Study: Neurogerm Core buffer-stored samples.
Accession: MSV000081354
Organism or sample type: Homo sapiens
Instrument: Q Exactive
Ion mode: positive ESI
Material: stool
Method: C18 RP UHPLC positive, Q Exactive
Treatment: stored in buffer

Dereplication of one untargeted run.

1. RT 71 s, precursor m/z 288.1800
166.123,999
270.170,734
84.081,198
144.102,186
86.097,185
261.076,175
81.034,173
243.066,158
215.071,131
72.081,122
Tentative composition C14H26NO5+.
Fragment ions: 72.081 = C4H10N+; 81.034 = C5H5O+; 84.081 = C5H10N+; 86.097 = C5H12N+; 144.102 = C7H14NO2+; 166.123 = C10H16NO+; 270.170 = C14H24NO4+ loss of H2O

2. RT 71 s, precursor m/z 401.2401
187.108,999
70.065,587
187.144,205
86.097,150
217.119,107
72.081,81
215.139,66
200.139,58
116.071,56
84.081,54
Ion C18H33N4O6+, likely [M+H]+ of C18H32N4O6; structure open. Likely class: Polypeptides.
Fragment ions: 70.065 = C4H8N+; 72.081 = C4H10N+; 84.081 = C5H10N+; 86.097 = C5H12N+; 116.071 = C5H10NO2+; 187.108 = C8H15N2O3+; 187.144 = C9H19N2O2+; 200.139 = C9H18N3O2+; 215.139 = C10H19N2O3+; 217.119 = C9H17N2O4+
Ranked candidates for C18H32N4O6 [M+H]+: 0.08 CCC(C)C(NC(=O)C(N)C(C)O)C(=O)N1CCCC1C(=O)NC(C)C(=O)O (in silico); 0.06 CC(C)CC(NC(=O)C(N)C(C)O)C(=O)N1CCCC1C(=O)NC(C)C(=O)O (in silico); 0.86 not listed

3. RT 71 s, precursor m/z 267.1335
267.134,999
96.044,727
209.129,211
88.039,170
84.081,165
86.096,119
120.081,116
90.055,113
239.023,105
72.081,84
Ion C13H19N2O4+, likely [M+H]+ of C13H18N2O4; structure open.
Fragment ions: 72.081 = C4H10N+; 84.081 = C5H10N+; 86.096 = C5H12N+; 88.039 = C3H6NO2+; 90.055 = C3H8NO2+; 96.044 = C5H6NO+; 120.081 = C8H10N+; 209.129 = C11H17N2O2+ loss of C2H2O2; 267.134 = precursor

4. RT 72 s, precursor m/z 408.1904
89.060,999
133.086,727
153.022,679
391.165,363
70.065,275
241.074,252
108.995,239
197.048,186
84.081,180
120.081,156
Composition C14H34NO10S+; not identified further.
Fragment ions: 89.060 = C4H9O2+; 108.995 = C2H5O3S+; 133.086 = C6H13O3+; 153.022 = C4H9O4S+; 197.048 = C6H13O5S+; 391.165 = C14H31O10S+ loss of NH3

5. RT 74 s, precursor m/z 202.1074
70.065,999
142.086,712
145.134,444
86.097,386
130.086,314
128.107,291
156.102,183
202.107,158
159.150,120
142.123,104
Ion C9H16NO4+, likely [M+H]+ of C9H15NO4; structure open. Likely class: Carboxylic acids and derivatives.
Fragment ions: 70.065 = C4H8N+; 86.097 = C5H12N+; 128.107 = C7H14NO+ loss of C2H2O3; 130.086 = C6H12NO2+ loss of C3H4O2; 142.086 = C7H12NO2+ loss of C2H4O2; 156.102 = C8H14NO2+ loss of CH2O2; 202.107 = precursor

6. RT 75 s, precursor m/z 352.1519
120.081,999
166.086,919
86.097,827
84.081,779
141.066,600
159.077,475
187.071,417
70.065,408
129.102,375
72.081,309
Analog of Glu-Val-Phe (CC(C)C(NC(=O)C(N)CCC(=O)O)C(=O)NC(Cc1ccccc1)C(=O)O); mass difference -42.0470, -C3H6. So [M+H]+ of C16H21N3O6. The formula is firmer than the structure.
Fragment ions: 70.065 = C4H8N+; 72.081 = C4H10N+; 84.081 = C5H10N+; 86.097 = C5H12N+; 120.081 = C8H10N+; 129.102 = C6H13N2O+; 141.066 = C6H9N2O2+; 159.077 = C6H11N2O3+; 166.086 = C9H12NO2+; 187.071 = C7H11N2O4+

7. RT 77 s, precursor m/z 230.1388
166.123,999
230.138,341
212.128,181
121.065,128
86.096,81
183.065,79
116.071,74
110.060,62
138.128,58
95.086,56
Ion C11H20NO4+, likely [M+H]+ of C11H19NO4; structure open.
Fragment ions: 86.096 = C5H12N+; 95.086 = C7H11+; 110.060 = C6H8NO+; 116.071 = C5H10NO2+; 121.065 = C8H9O+; 138.128 = C9H16N+ loss of C2H4O4; 166.123 = C10H16NO+ loss of CH2O2 + H2O; 212.128 = C11H18NO3+ loss of H2O; 230.138 = precursor
Ranked candidates for C11H19NO4 [M+H]+: 0.13 O=C(O)CNCC1(CC(=O)O)CCCCC1 (in silico); 0.03 CCCCCCC(=CC(=O)O)NCC(=O)O (in silico); 0.84 not listed

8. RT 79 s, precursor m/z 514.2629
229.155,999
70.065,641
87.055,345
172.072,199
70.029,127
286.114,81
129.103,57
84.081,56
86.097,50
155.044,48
Ion C21H36N7O8+, likely [M+H]+ of C21H35N7O8; structure open.
Fragment ions: 70.029 = C3H4NO+; 70.065 = C4H8N+; 84.081 = C5H10N+; 86.097 = C5H12N+; 87.055 = C3H7N2O+; 129.103 = C6H13N2O+; 155.044 = C6H7N2O3+; 172.072 = C6H10N3O3+; 229.155 = C11H21N2O3+; 286.114 = C10H16N5O5+

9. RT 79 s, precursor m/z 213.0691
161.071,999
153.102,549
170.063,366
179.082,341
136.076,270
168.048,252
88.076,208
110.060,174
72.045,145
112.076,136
Tentative composition C9H13N2O2S+.
Fragment ions: 72.045 = C3H6NO+; 88.076 = C4H10NO+; 110.060 = C6H8NO+; 112.076 = C6H10NO+; 136.076 = C8H10NO+ loss of CH3NOS; 153.102 = C8H13N2O+ loss of COS; 161.071 = C9H9N2O+ loss of H4OS; 168.048 = C8H10NOS+ loss of CH3NO; 170.063 = C8H12NOS+ loss of HNCO; 179.082 = C9H11N2O2+ loss of H2S

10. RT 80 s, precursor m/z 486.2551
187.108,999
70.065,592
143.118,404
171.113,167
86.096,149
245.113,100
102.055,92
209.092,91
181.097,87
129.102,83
Composition C21H36N5O8+; not identified further.
Fragment ions: 70.065 = C4H8N+; 86.096 = C5H12N+; 102.055 = C4H8NO2+; 129.102 = C6H13N2O+; 143.118 = C7H15N2O+; 171.113 = C8H15N2O2+; 181.097 = C9H13N2O2+; 187.108 = C8H15N2O3+; 209.092 = C10H13N2O3+; 245.113 = C10H17N2O5+

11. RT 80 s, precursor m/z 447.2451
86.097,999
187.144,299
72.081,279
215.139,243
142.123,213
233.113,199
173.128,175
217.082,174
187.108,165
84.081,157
Ion C19H35N4O8+, likely [M+H]+ of C19H34N4O8; structure open.
Fragment ions: 72.081 = C4H10N+; 84.081 = C5H10N+; 86.097 = C5H12N+; 142.123 = C8H16NO+; 173.128 = C8H17N2O2+; 187.108 = C8H15N2O3+; 187.144 = C9H19N2O2+; 215.139 = C10H19N2O3+; 217.082 = C8H13N2O5+; 233.113 = C9H17N2O5+

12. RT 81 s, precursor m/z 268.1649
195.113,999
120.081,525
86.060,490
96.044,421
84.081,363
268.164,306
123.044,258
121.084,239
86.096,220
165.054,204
Tentative composition C13H22N3O3+.
Fragment ions: 84.081 = C5H10N+; 86.060 = C4H8NO+; 86.096 = C5H12N+; 96.044 = C5H6NO+; 120.081 = C8H10N+; 123.044 = C7H7O2+; 165.054 = C9H9O3+; 195.113 = C10H15N2O2+ loss of C3H7NO; 268.164 = precursor

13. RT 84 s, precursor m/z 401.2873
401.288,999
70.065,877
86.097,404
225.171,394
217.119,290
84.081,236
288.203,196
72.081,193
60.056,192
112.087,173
Ion C18H37N6O4+, likely [M+H]+ of C18H36N6O4; structure open.
Fragment ions: 70.065 = C4H8N+; 72.081 = C4H10N+; 84.081 = C5H10N+; 86.097 = C5H12N+; 112.087 = C5H10N3+; 217.119 = C9H17N2O4+; 225.171 = C11H21N4O+; 288.203 = C12H26N5O3+; 401.288 = precursor
Ranked candidates for C18H36N6O4 [M+H]+: 0.08 Arg-Ile-Ile, CCC(C)C(NC(=O)C(NC(=O)C(N)CCCN=C(N)N)C(C)CC)C(=O)O; 0.04 Arg-Ile-Leu, CCC(C)C(NC(=O)C(N)CCCN=C(N)N)C(=O)NC(CC(C)C)C(=O)O; 0.04 Arg-Leu-Ile, CCC(C)C(NC(=O)C(CC(C)C)NC(=O)C(N)CCCN=C(N)N)C(=O)O; 0.84 not listed

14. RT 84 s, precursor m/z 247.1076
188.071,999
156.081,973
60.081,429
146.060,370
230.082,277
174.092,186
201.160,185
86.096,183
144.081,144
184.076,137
Ion C13H15N2O3+, likely [M+H]+ of C13H14N2O3; structure open.
Fragment ions: 60.081 = C3H10N+; 144.081 = C10H10N+; 146.060 = C9H8NO+; 156.081 = C11H10N+ loss of C2H5NO3; 174.092 = C11H12NO+ loss of C2H3NO2; 184.076 = C12H10NO+ loss of CH5NO2; 188.071 = C11H10NO2+ loss of C2H5NO; 230.082 = C13H12NO3+ loss of NH3

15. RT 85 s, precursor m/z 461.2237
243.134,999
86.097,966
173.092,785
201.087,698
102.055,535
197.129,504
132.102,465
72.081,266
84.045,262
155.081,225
Ion C19H33N4O9+, likely [M+H]+ of C19H32N4O9; structure open. Likely class: Polypeptides.
Fragment ions: 72.081 = C4H10N+; 84.045 = C4H6NO+; 86.097 = C5H12N+; 102.055 = C4H8NO2+; 132.102 = C6H14NO2+; 155.081 = C7H11N2O2+; 173.092 = C7H13N2O3+; 197.129 = C10H17N2O2+; 201.087 = C8H13N2O4+; 243.134 = C11H19N2O4+

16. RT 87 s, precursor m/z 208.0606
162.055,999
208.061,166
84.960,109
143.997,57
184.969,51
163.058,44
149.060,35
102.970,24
Ion C10H10NO4+, likely [M+H]+ of C10H9NO4; structure open.
Fragment ions: 162.055 = C9H8NO2+ loss of CH2O2; 208.061 = precursor

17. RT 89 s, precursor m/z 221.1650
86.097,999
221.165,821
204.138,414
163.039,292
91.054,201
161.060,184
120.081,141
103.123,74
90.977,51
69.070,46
Ion C13H21N2O+, likely [M+H]+ of C13H20N2O; structure open. Likely class: Benzene and substituted derivatives.
Fragment ions: 69.070 = C5H9+; 86.097 = C5H12N+; 91.054 = C7H7+; 103.123 = C5H15N2+; 120.081 = C8H10N+; 204.138 = C13H18NO+ loss of NH3; 221.165 = precursor
Ranked candidates for C13H20N2O [M+H]+: 0.23 N-(5-aminopentyl)-2-phenylacetamide, NCCCCCNC(=O)Cc1ccccc1 (in silico); 0.77 not listed

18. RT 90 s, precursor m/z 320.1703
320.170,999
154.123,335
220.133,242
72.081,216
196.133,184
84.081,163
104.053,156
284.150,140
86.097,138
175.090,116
Ion C14H26NO7+, likely [M+H]+ of C14H25NO7; structure open.
Fragment ions: 72.081 = C4H10N+; 84.081 = C5H10N+; 86.097 = C5H12N+; 154.123 = C9H16NO+; 196.133 = C11H18NO2+; 220.133 = C13H18NO2+; 284.150 = C14H22NO5+ loss of 2 H2O; 320.170 = precursor
Ranked candidates for C14H25NO7 [M+H]+: 0.06 O=C(O)CC1(CNCC(O)C(O)C(O)C(=O)O)CCCCC1 (in silico); 0.05 O=C(O)CC1(CNC(=O)C(O)C(O)C(O)CO)CCCCC1 (in silico); 0.89 not listed

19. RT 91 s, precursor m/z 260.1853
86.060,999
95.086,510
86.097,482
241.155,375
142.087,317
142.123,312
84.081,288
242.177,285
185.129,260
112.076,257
Composition C13H26NO4+; not identified further.
Fragment ions: 84.081 = C5H10N+; 86.060 = C4H8NO+; 86.097 = C5H12N+; 95.086 = C7H11+; 112.076 = C6H10NO+; 142.087 = C7H12NO2+; 142.123 = C8H16NO+

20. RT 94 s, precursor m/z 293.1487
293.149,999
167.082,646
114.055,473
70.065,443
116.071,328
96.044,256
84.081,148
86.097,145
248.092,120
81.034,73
Composition C15H21N2O4+; not identified further. Likely class: Carboxylic acids and derivatives.
Fragment ions: 70.065 = C4H8N+; 81.034 = C5H5O+; 84.081 = C5H10N+; 86.097 = C5H12N+; 96.044 = C5H6NO+; 114.055 = C5H8NO2+; 116.071 = C5H10NO2+; 167.082 = C8H11N2O2+; 248.092 = C13H14NO4+ loss of C2H7N; 293.149 = precursor
Ranked candidates for C15H20N2O4 [M+H]+: 0.18 O=C(O)C1CCCN1C(=O)CCCCn1ccccc1=O; 0.82 not listed

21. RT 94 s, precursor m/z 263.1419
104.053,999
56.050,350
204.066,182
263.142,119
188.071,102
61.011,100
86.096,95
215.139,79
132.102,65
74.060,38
Ion C11H23N2O3S+, likely [M+H]+ of C11H22N2O3S; structure open.
Fragment ions: 56.050 = C3H6N+; 61.011 = C2H5S+; 86.096 = C5H12N+; 104.053 = C4H10NS+; 132.102 = C6H14NO2+; 215.139 = C10H19N2O3+ loss of CH4S; 263.142 = precursor
Ranked candidates for C11H22N2O3S [M+H]+: 0.30 Met-Leu, CSCCC(N)C(=O)NC(CC(C)C)C(=O)O; 0.17 methionylisoleucine, CCC(C)C(NC(=O)C(N)CCSC)C(=O)O; 0.53 not listed

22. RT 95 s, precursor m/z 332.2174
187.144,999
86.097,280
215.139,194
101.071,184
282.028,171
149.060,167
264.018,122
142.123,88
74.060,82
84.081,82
Ion C15H30N3O5+, likely [M+H]+ of C15H29N3O5; structure open.
Fragment ions: 74.060 = C3H8NO+; 84.081 = C5H10N+; 86.097 = C5H12N+; 101.071 = C4H9N2O+; 142.123 = C8H16NO+; 149.060 = C9H9O2+; 187.144 = C9H19N2O2+; 215.139 = C10H19N2O3+
Ranked candidates for C15H29N3O5 [M+H]+: 0.16 Thr-Leu-Val, CC(C)CC(NC(=O)C(N)C(C)O)C(=O)NC(C(=O)O)C(C)C; 0.11 Thr-Ile-Val, CCC(C)C(NC(=O)C(N)C(C)O)C(=O)NC(C(=O)O)C(C)C; 0.73 not listed

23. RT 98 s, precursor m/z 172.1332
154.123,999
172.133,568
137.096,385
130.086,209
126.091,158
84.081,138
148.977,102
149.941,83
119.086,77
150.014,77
C9H17NO2, [M+H]+: gabapentin or an isomer (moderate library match). NCC1(CC(=O)O)CCCCC1.
Fragment ions: 119.086 = C9H11+ loss of 2 H2O + NH3; 137.096 = C9H13O+ loss of H2O + NH3; 154.123 = C9H16NO+ loss of H2O; 172.133 = precursor

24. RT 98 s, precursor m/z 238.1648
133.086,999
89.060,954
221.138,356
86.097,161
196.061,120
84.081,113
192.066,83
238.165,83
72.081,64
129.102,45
Composition C10H24NO5+; not identified further. Likely class: Organooxygen compounds.
Fragment ions: 89.060 = C4H9O2+; 133.086 = C6H13O3+; 221.138 = C10H21O5+ loss of NH3; 238.165 = precursor

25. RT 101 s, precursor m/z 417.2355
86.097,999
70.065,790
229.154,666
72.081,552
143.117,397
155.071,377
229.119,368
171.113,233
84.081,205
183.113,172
Ion C18H33N4O7+, likely [M+H]+ of C18H32N4O7; structure open.
Fragment ions: 70.065 = C4H8N+; 72.081 = C4H10N+; 84.081 = C5H10N+; 86.097 = C5H12N+; 143.117 = C7H15N2O+; 155.071 = C8H11O3+; 171.113 = C8H15N2O2+; 183.113 = C9H15N2O2+; 229.119 = C10H17N2O4+; 229.154 = C11H21N2O3+

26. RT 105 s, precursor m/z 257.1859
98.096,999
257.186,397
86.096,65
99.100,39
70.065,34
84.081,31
Ion C13H25N2O3+, likely [M+H]+ of C13H24N2O3; structure open.
Fragment ions: 86.096 = C5H12N+; 98.096 = C6H12N+; 257.186 = precursor

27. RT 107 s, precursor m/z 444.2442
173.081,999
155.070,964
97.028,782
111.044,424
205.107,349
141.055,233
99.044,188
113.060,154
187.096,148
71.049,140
Ion C18H38NO11+, likely [M+NH4]+ of C18H34O11; structure open. Likely class: Organooxygen compounds.
Fragment ions: 71.049 = C4H7O+; 97.028 = C5H5O2+; 99.044 = C5H7O2+; 111.044 = C6H7O2+; 113.060 = C6H9O2+; 141.055 = C7H9O3+; 155.070 = C8H11O3+; 173.081 = C8H13O4+; 187.096 = C9H15O4+; 205.107 = C9H17O5+
Ranked candidates for C18H34O11 [M+NH4]+: 0.27 COCC1OC(OC2C(COC)OC(O)C(OC)C2OC)C(OC)C(OC)C1O; 0.06 COCC1OC(OC2C(CO)OC(O)C(OC)C2OC)C(OC)C(OC)C1OC; 0.67 not listed

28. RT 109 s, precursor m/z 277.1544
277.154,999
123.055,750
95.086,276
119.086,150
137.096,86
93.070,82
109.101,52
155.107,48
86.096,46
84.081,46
Composition C15H21N2O3+; not identified further.
Fragment ions: 84.081 = C5H10N+; 86.096 = C5H12N+; 93.070 = C7H9+; 95.086 = C7H11+; 109.101 = C8H13+; 119.086 = C9H11+; 123.055 = C6H7N2O+; 137.096 = C9H13O+; 155.107 = C9H15O2+; 277.154 = precursor

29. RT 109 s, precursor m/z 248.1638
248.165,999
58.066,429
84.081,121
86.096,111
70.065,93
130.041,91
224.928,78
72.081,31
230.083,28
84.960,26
Composition C15H22NO2+; not identified further.
Fragment ions: 58.066 = C3H8N+; 70.065 = C4H8N+; 72.081 = C4H10N+; 84.081 = C5H10N+; 86.096 = C5H12N+; 130.041 = C9H6O+•; 248.165 = precursor

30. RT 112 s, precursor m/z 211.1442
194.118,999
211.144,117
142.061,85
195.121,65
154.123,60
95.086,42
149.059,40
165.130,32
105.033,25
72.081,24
Composition C11H19N2O2+; not identified further.
Fragment ions: 95.086 = C7H11+; 154.123 = C9H16NO+ loss of C2H3NO; 194.118 = C11H16NO2+ loss of NH3; 211.144 = precursor

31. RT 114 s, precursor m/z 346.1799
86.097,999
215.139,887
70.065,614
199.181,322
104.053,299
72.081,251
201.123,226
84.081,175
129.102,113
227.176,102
Ion C15H28N3O4S+, likely [M+H]+ of C15H27N3O4S; structure open.
Fragment ions: 70.065 = C4H8N+; 72.081 = C4H10N+; 84.081 = C5H10N+; 86.097 = C5H12N+; 104.053 = C4H10NS+; 129.102 = C6H13N2O+; 199.181 = C11H23N2O+; 201.123 = C9H17N2O3+; 215.139 = C10H19N2O3+; 227.176 = C12H23N2O2+
Ranked candidates for C15H27N3O4S [M+H]+: 0.32 Met-Pro-Val, CSCCC(N)C(=O)N1CCCC1C(=O)NC(C(=O)O)C(C)C; 0.68 not listed

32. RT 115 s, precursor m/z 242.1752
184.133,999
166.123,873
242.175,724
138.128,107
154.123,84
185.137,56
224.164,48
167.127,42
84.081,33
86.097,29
Ion C13H24NO3+, likely [M+H]+ of C13H23NO3; structure open.
Fragment ions: 138.128 = C9H16N+; 154.123 = C9H16NO+ loss of C4H8O2; 166.123 = C10H16NO+ loss of C3H8O2; 184.133 = C10H18NO2+ loss of C3H6O; 224.164 = C13H22NO2+ loss of H2O; 242.175 = precursor

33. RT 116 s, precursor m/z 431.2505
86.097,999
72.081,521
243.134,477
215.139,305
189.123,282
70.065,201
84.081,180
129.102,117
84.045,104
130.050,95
Ion C19H35N4O7+, likely [M+H]+ of C19H34N4O7; structure open.
Fragment ions: 70.065 = C4H8N+; 72.081 = C4H10N+; 84.045 = C4H6NO+; 84.081 = C5H10N+; 86.097 = C5H12N+; 129.102 = C6H13N2O+; 130.050 = C5H8NO3+; 189.123 = C8H17N2O3+; 215.139 = C10H19N2O3+; 243.134 = C11H19N2O4+
Ranked candidates for C19H34N4O7 [M+H]+: 0.11 CC(C)CC(N)C(=O)NC(CCC(=O)O)C(=O)NC(C)C(=O)NC(C(=O)O)C(C)C (in silico); 0.89 not listed

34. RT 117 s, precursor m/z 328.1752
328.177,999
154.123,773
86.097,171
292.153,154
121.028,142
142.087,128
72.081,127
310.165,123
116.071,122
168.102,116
Level 4: C16H26NO6+.
Fragment ions: 72.081 = C4H10N+; 86.097 = C5H12N+; 116.071 = C5H10NO2+; 121.028 = C7H5O2+; 142.087 = C7H12NO2+; 154.123 = C9H16NO+; 168.102 = C9H14NO2+; 292.153 = C16H22NO4+ loss of 2 H2O; 310.165 = C16H24NO5+ loss of H2O; 328.177 = precursor

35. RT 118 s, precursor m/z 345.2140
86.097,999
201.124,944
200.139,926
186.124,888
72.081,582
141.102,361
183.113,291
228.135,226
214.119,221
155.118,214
Ion C15H29N4O5+, likely [M+H]+ of C15H28N4O5; structure open.
Fragment ions: 72.081 = C4H10N+; 86.097 = C5H12N+; 141.102 = C7H13N2O+; 155.118 = C8H15N2O+; 183.113 = C9H15N2O2+; 186.124 = C8H16N3O2+; 200.139 = C9H18N3O2+; 201.124 = C9H17N2O3+; 214.119 = C9H16N3O3+; 228.135 = C10H18N3O3+

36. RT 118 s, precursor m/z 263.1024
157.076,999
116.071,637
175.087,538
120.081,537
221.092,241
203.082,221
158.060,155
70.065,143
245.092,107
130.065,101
Composition C13H15N2O4+; not identified further.
Fragment ions: 70.065 = C4H8N+; 116.071 = C5H10NO2+; 120.081 = C8H10N+; 130.065 = C9H8N+; 157.076 = C10H9N2+; 158.060 = C10H8NO+; 175.087 = C10H11N2O+ loss of C3H4O3; 203.082 = C11H11N2O2+ loss of C2H4O2; 221.092 = C11H13N2O3+ loss of C2H2O; 245.092 = C13H13N2O3+ loss of H2O
Ranked candidates for C13H14N2O4 [M+H]+: 0.16 CC(=O)N1C(C(=O)O)CC2(O)c3ccccc3NC12; 0.84 not listed

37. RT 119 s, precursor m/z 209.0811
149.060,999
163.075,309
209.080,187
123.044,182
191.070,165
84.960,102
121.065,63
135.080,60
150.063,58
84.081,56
Composition C11H13O4+; not identified further.
Fragment ions: 121.065 = C8H9O+ loss of C3H4O3; 123.044 = C7H7O2+ loss of C4H6O2; 135.080 = C9H11O+ loss of C2H2O3; 149.060 = C9H9O2+ loss of C2H4O2; 163.075 = C10H11O2+ loss of CH2O2; 191.070 = C11H11O3+ loss of H2O; 209.080 = precursor

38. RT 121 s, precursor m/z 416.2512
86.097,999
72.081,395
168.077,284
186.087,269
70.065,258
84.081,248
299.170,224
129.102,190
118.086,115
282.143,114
Ion C18H34N5O6+, likely [M+H]+ of C18H33N5O6; structure open.
Fragment ions: 70.065 = C4H8N+; 72.081 = C4H10N+; 84.081 = C5H10N+; 86.097 = C5H12N+; 118.086 = C5H12NO2+; 129.102 = C6H13N2O+; 168.077 = C7H10N3O2+; 186.087 = C7H12N3O3+
